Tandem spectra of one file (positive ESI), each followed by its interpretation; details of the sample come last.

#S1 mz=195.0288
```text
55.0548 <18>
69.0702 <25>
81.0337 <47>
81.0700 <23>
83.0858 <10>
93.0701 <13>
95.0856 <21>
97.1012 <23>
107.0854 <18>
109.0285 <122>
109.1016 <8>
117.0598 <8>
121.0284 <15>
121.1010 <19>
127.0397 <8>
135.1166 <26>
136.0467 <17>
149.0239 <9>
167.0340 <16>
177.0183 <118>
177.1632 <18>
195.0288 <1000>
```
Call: Composition C9H7O5+; not identified further. Estimated probability 0.99. tR 8.0 min.
Possible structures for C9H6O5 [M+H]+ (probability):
- 4,6-dihydroxy-3-oxo-1H-2-benzofuran-5-carbaldehyde, O=Cc1c(O)cc2c(c1O)C(=O)OC2 (9%)
- 5-hydroxy-5H-furo[3,4-f][1,3]benzodioxol-7-one, O=C1OC(O)c2cc3c(cc21)OCO3 (3%)
- [1,3]dioxolo[4,5-f][1,3]benzodioxole-8-carbaldehyde, O=Cc1c2c(cc3c1OCO3)OCO2 (3%)
- not listed (85%)
Peak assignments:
- 81.0337 = C5H5O+ (C4H2O4 lost)
- 109.0285 = C6H5O2+ (C3H2O3 lost)
- 121.0284 = C7H5O2+ (C2H2O3 lost)
- 149.0239 = C8H5O3+ (CH2O2 lost)
- 167.0340 = C8H7O4+ (CO lost)
- 177.0183 = C9H5O4+ (H2O lost)
- 195.0288 = precursor

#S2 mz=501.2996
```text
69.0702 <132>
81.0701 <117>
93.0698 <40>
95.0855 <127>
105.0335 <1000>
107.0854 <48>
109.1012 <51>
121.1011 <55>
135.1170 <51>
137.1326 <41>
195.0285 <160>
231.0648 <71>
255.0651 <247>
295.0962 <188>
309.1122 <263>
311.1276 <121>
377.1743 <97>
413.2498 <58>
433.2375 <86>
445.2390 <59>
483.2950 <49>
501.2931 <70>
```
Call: Composition C33H41O4+; not identified further. Estimated probability 0.98. tR 7.6 min.
Peak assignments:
- 69.0702 = C5H9+
- 81.0701 = C6H9+
- 95.0855 = C7H11+
- 105.0335 = C7H5O+
- 107.0854 = C8H11+
- 109.1012 = C8H13+
- 137.1326 = C10H17+
- 231.0648 = C13H11O4+
- 255.0651 = C15H11O4+
- 295.0962 = C18H15O4+
- 309.1122 = C19H17O4+ (C14H24 lost)
- 311.1276 = C19H19O4+ (C14H22 lost)
- 377.1743 = C24H25O4+ (C9H16 lost)
- 433.2375 = C28H33O4+ (C5H8 lost)

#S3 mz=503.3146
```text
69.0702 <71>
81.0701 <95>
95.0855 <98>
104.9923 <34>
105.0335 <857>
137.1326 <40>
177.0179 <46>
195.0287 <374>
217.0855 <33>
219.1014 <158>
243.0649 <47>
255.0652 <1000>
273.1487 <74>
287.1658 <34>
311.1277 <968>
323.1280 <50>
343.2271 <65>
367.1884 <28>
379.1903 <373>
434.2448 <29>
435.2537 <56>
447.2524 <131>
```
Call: Composition C33H43O4+; not identified further. Estimated probability 0.99. tR 7.6 min.
Peak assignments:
- 69.0702 = C5H9+
- 81.0701 = C6H9+
- 95.0855 = C7H11+
- 105.0335 = C7H5O+
- 137.1326 = C10H17+
- 177.0179 = C9H5O4+
- 219.1014 = C13H15O3+
- 243.0649 = C14H11O4+
- 255.0652 = C15H11O4+
- 273.1487 = C17H21O3+
- 311.1277 = C19H19O4+ (C14H24 lost)
- 323.1280 = C20H19O4+ (C13H24 lost)
- 343.2271 = C22H31O3+ (C11H12O lost)
- 379.1903 = C24H27O4+ (C9H16 lost)
- 435.2537 = C28H35O4+ (C5H8 lost)
- 447.2524 = C29H35O4+ (C4H8 lost)

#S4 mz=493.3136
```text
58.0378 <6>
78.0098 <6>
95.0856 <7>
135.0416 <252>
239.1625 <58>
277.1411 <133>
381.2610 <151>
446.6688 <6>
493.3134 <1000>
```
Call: No annotation. tR 7.9 min.

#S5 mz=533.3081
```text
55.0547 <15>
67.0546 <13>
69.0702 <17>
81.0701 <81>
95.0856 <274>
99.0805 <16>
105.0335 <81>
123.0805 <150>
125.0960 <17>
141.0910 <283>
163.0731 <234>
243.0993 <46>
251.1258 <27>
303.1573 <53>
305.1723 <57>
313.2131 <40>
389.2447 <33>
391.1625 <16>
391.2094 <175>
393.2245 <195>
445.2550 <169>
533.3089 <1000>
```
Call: Likely formula C28H46O8 ([M+Na]+, ion C28H46NaO8+). Estimated probability 0.92. tR 7.9 min.
Peak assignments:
- 55.0547 = C4H7+
- 67.0546 = C5H7+
- 69.0702 = C5H9+
- 81.0701 = C6H9+
- 95.0856 = C7H11+
- 99.0805 = C6H11O+
- 105.0335 = C7H5O+
- 123.0805 = C8H11O+
- 125.0960 = C8H13O+
- 141.0910 = C8H13O2+
- 163.0731 = C8H12NaO2+
- 243.0993 = C13H16NaO3+
- 251.1258 = C12H20NaO4+
- 303.1573 = C16H24NaO4+
- 305.1723 = C16H26NaO4+
- 313.2131 = C19H30NaO2+
- 391.2094 = C20H32NaO6+ (C8H14O2 lost)
- 393.2245 = C20H34NaO6+ (C8H12O2 lost)
- 445.2550 = C24H38NaO6+ (C4H8O2 lost)
- 533.3089 = precursor

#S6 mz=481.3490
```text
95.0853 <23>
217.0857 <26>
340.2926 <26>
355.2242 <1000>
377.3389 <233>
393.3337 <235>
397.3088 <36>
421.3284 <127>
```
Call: No annotation. tR 7.8 min.

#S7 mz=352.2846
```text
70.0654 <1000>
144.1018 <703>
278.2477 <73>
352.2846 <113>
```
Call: Likely formula C21H37NO3 ([M+H]+, ion C21H38NO3+). Likely class: Carboxylic acids and derivatives. Estimated probability 0.79. tR 7.7 min.
Possible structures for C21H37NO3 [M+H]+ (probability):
- CCCCC=CCCCCCCCC(=O)N1CCCC1C(=O)OCC (in silico) (15%)
- not listed (85%)
Peak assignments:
- 70.0654 = C4H8N+
- 144.1018 = C7H14NO2+
- 278.2477 = C18H32NO+ (C3H6O2 lost)
- 352.2846 = precursor

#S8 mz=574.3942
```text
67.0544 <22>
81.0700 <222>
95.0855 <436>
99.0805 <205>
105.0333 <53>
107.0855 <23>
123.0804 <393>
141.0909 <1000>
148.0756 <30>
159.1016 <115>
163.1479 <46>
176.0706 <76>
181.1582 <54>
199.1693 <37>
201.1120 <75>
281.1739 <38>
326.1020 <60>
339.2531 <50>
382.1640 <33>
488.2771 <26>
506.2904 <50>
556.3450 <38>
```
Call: Likely formula C30H52O9 ([M+NH4]+, ion C30H56NO9+). Estimated probability 0.95. tR 7.9 min.
Peak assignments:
- 81.0700 = C6H9+
- 95.0855 = C7H11+
- 99.0805 = C6H11O+
- 105.0333 = C7H5O+
- 123.0804 = C8H11O+
- 141.0909 = C8H13O2+
- 159.1016 = C8H15O3+
- 163.1479 = C12H19+
- 176.0706 = C10H10NO2+
- 181.1582 = C12H21O+
- 201.1120 = C10H17O4+
- 339.2531 = C20H35O4+

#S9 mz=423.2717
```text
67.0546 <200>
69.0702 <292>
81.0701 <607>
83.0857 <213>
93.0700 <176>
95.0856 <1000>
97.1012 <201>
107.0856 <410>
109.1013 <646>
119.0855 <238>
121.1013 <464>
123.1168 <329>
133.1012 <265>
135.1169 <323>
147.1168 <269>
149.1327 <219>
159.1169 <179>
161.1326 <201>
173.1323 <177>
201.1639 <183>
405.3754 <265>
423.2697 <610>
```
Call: Composition C22H40NaO6+; not identified further. Another ion of the same compound would help confirm this. Estimated probability 0.91. tR 7.9 min.
Peak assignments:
- 67.0546 = C5H7+
- 69.0702 = C5H9+
- 81.0701 = C6H9+
- 83.0857 = C6H11+
- 93.0700 = C7H9+
- 95.0856 = C7H11+
- 97.1012 = C7H13+
- 107.0856 = C8H11+
- 109.1013 = C8H13+
- 119.0855 = C9H11+
- 123.1168 = C9H15+
- 133.1012 = C10H13+
- 147.1168 = C11H15+
- 149.1327 = C11H17+
- 159.1169 = C12H15+
- 161.1326 = C12H17+
- 173.1323 = C13H17+
- 201.1639 = C15H21+
- 423.2697 = precursor

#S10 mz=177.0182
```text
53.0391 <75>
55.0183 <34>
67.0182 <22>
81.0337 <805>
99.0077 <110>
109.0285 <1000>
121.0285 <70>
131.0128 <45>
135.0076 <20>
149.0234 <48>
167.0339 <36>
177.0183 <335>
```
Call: Composition C9H5O4+; not identified further. Estimated probability 0.99. tR 7.9 min.
Peak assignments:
- 121.0285 = C7H5O2+ (C2O2 lost)
- 149.0234 = C8H5O3+ (CO lost)
- 177.0183 = precursor

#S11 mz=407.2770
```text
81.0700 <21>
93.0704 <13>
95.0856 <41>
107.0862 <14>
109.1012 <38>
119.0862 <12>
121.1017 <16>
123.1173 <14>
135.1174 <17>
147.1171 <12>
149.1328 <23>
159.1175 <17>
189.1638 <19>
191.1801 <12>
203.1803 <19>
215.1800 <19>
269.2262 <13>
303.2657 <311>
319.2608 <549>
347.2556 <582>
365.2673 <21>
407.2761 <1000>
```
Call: Likely formula C22H40O5 ([M+Na]+, ion C22H40NaO5+). Estimated probability 0.93. tR 7.6 min.
Peak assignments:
- 95.0856 = C7H11+
- 109.1012 = C8H13+
- 303.2657 = C19H36NaO+ (C3H4O4 lost)
- 319.2608 = C19H36NaO2+ (C3H4O3 lost)
- 347.2556 = C20H36NaO3+ (C2H4O2 lost)
- 407.2761 = precursor

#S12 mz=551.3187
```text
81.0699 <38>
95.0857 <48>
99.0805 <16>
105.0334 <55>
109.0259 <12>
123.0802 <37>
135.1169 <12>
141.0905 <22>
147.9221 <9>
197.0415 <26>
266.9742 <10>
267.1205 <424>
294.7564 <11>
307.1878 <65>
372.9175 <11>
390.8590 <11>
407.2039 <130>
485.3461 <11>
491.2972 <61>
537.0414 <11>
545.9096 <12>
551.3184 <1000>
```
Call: Likely formula C28H48O9 ([M+Na]+, ion C28H48NaO9+). Estimated probability 0.98. tR 7.7 min.
Peak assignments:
- 81.0699 = C6H9+
- 95.0857 = C7H11+
- 105.0334 = C7H5O+
- 123.0802 = C8H11O+
- 141.0905 = C8H13O2+
- 197.0415 = C7H10NaO5+
- 267.1205 = C12H20NaO5+
- 307.1878 = C16H28NaO4+
- 407.2039 = C20H32NaO7+ (C8H16O2 lost)
- 491.2972 = C26H44NaO7+ (C2H4O2 lost)
- 551.3184 = precursor

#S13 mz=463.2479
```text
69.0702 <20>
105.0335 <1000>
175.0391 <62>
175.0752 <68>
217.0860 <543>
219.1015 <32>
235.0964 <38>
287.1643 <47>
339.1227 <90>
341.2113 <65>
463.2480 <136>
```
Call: Best ion formula, uncertain: C29H35O5+. Estimated probability 0.61. tR 7.6 min.
Peak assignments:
- 105.0335 = C7H5O+
- 175.0391 = C10H7O3+
- 175.0752 = C11H11O2+
- 217.0860 = C13H13O3+
- 287.1643 = C18H23O3+ (C11H12O2 lost)
- 339.1227 = C20H19O5+ (C9H16 lost)
- 341.2113 = C22H29O3+ (C7H6O2 lost)
- 463.2480 = precursor

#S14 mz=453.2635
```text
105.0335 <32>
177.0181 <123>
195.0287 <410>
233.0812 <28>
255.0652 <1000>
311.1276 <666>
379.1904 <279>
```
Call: Composition C28H37O5+; not identified further. Likely class: Benzene and substituted derivatives. Estimated probability 0.91. tR 7.6 min.
Peak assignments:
- 177.0181 = C9H5O4+
- 195.0287 = C9H7O5+
- 255.0652 = C15H11O4+ (C13H26O lost)
- 311.1276 = C19H19O4+ (C9H18O lost)
- 379.1904 = C24H27O4+ (C4H10O lost)

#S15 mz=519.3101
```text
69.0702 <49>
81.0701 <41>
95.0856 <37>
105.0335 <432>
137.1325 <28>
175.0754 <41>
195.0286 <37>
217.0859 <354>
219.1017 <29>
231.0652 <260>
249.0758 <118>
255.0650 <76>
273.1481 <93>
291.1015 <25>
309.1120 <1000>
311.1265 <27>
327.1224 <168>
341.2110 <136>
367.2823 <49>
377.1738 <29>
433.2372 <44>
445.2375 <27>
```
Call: Composition C33H43O5+; not identified further. Another ion of the same compound would help confirm this. Estimated probability 0.95. tR 7.9 min.
Peak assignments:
- 69.0702 = C5H9+
- 81.0701 = C6H9+
- 105.0335 = C7H5O+
- 175.0754 = C11H11O2+
- 217.0859 = C13H13O3+
- 231.0652 = C13H11O4+
- 249.0758 = C13H13O5+
- 255.0650 = C15H11O4+
- 273.1481 = C17H21O3+
- 309.1120 = C19H17O4+
- 327.1224 = C19H19O5+ (C14H24 lost)
- 341.2110 = C22H29O3+ (C11H14O2 lost)
- 433.2372 = C28H33O4+ (C5H10O lost)

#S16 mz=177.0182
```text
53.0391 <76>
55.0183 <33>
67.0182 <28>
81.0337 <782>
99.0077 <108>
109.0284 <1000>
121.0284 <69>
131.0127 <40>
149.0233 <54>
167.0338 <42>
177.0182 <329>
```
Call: Composition C9H5O4+; not identified further. Estimated probability 0.99. tR 7.6 min.
Peak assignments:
- 121.0284 = C7H5O2+ (C2O2 lost)
- 149.0233 = C8H5O3+ (CO lost)
- 177.0182 = precursor

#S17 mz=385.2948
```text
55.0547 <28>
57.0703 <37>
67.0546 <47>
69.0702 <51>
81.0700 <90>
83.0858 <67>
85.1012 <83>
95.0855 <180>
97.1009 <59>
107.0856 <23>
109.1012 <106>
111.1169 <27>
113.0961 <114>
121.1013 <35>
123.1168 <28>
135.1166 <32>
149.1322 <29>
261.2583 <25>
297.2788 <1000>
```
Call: Best ion formula, uncertain: C22H41O5+. Estimated probability 0.54. tR 7.6 min.
Peak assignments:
- 67.0546 = C5H7+
- 69.0702 = C5H9+
- 81.0700 = C6H9+
- 83.0858 = C6H11+
- 85.1012 = C6H13+
- 95.0855 = C7H11+
- 97.1009 = C7H13+
- 109.1012 = C8H13+
- 113.0961 = C7H13O+
- 297.2788 = C19H37O2+ (C3H4O3 lost)

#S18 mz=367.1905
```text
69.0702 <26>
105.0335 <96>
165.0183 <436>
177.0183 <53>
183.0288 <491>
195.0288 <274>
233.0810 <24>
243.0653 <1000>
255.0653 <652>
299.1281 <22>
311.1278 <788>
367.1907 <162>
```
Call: Composition C23H27O4+; not identified further. Likely class: Benzene and substituted derivatives. Estimated probability 0.96. tR 8.0 min.
Peak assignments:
- 105.0335 = C7H5O+
- 165.0183 = C8H5O4+
- 177.0183 = C9H5O4+ (C14H22 lost)
- 243.0653 = C14H11O4+ (C9H16 lost)
- 255.0653 = C15H11O4+ (C8H16 lost)
- 311.1278 = C19H19O4+ (C4H8 lost)
- 367.1907 = precursor

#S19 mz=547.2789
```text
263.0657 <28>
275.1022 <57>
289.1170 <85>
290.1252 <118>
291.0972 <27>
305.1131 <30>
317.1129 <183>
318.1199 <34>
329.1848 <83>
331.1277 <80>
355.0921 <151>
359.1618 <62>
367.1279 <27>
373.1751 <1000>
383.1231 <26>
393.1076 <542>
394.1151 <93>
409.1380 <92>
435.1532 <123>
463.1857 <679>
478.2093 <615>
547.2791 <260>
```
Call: No confident match or formula. tR 8.0 min.

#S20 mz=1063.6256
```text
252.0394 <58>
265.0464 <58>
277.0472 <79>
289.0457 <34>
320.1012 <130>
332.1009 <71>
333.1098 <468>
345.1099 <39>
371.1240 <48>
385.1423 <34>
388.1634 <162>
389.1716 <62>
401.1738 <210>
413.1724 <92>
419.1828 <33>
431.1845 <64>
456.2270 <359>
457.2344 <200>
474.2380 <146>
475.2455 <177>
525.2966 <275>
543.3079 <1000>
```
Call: Unassigned. tR 7.7 min.

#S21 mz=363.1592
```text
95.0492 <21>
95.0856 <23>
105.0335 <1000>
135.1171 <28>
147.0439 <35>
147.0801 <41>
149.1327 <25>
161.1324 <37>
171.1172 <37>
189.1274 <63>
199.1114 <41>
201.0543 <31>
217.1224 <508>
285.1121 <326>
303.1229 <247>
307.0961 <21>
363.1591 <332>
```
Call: Composition C23H23O4+; not identified further. Likely class: Benzene and substituted derivatives. Estimated probability 0.99. tR 7.9 min.
Peak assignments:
- 105.0335 = C7H5O+
- 147.0801 = C10H11O+
- 189.1274 = C13H17O+ (C10H6O3 lost)
- 199.1114 = C14H15O+ (C9H8O3 lost)
- 217.1224 = C14H17O2+ (C9H6O2 lost)
- 285.1121 = C17H17O4+ (C6H6 lost)
- 363.1591 = precursor

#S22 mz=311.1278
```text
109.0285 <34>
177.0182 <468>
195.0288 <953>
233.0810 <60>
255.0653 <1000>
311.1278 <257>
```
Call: Unassigned. tR 7.9 min.

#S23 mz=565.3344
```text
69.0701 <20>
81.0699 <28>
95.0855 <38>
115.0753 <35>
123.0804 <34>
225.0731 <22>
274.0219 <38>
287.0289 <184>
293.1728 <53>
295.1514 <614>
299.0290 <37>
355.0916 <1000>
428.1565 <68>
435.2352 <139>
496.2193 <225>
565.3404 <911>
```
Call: Not annotated. tR 7.7 min.

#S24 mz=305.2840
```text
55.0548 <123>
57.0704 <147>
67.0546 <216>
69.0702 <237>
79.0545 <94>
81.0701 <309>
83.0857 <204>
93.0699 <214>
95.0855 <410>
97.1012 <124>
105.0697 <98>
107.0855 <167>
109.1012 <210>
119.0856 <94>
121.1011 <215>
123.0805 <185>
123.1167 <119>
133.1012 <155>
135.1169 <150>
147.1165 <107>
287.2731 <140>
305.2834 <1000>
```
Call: Composition C21H37O+; not identified further. Estimated probability 1.00. tR 7.8 min.
Peak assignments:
- 55.0548 = C4H7+
- 57.0704 = C4H9+
- 67.0546 = C5H7+
- 69.0702 = C5H9+
- 79.0545 = C6H7+
- 81.0701 = C6H9+
- 83.0857 = C6H11+
- 93.0699 = C7H9+
- 95.0855 = C7H11+
- 97.1012 = C7H13+
- 105.0697 = C8H9+
- 107.0855 = C8H11+ (C13H26O lost)
- 109.1012 = C8H13+ (C13H24O lost)
- 119.0856 = C9H11+ (C12H26O lost)
- 123.0805 = C8H11O+ (C13H26 lost)
- 123.1167 = C9H15+ (C12H22O lost)
- 133.1012 = C10H13+ (C11H24O lost)
- 147.1165 = C11H15+ (C10H22O lost)
- 287.2731 = C21H35+ (H2O lost)
- 305.2834 = precursor

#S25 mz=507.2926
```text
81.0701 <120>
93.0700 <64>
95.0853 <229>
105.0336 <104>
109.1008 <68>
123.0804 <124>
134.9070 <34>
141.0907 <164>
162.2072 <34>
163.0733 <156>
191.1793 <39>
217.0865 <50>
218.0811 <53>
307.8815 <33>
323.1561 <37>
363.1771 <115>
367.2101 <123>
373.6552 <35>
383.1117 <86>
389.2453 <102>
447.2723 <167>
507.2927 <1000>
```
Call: Likely formula C26H44O8 ([M+Na]+, ion C26H44NaO8+). Estimated probability 0.97. tR 7.8 min.
Peak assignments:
- 81.0701 = C6H9+
- 93.0700 = C7H9+
- 95.0853 = C7H11+
- 105.0336 = C7H5O+
- 109.1008 = C8H13+
- 123.0804 = C8H11O+
- 141.0907 = C8H13O2+
- 163.0733 = C8H12NaO2+
- 191.1793 = C14H23+
- 217.0865 = C13H13O3+
- 363.1771 = C18H28NaO6+ (C8H16O2 lost)
- 367.2101 = C18H32NaO6+ (C8H12O2 lost)
- 447.2723 = C24H40NaO6+ (C2H4O2 lost)
- 507.2927 = precursor

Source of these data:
Source given for the study: environmental samples
Acquired on: Q Exactive
Method: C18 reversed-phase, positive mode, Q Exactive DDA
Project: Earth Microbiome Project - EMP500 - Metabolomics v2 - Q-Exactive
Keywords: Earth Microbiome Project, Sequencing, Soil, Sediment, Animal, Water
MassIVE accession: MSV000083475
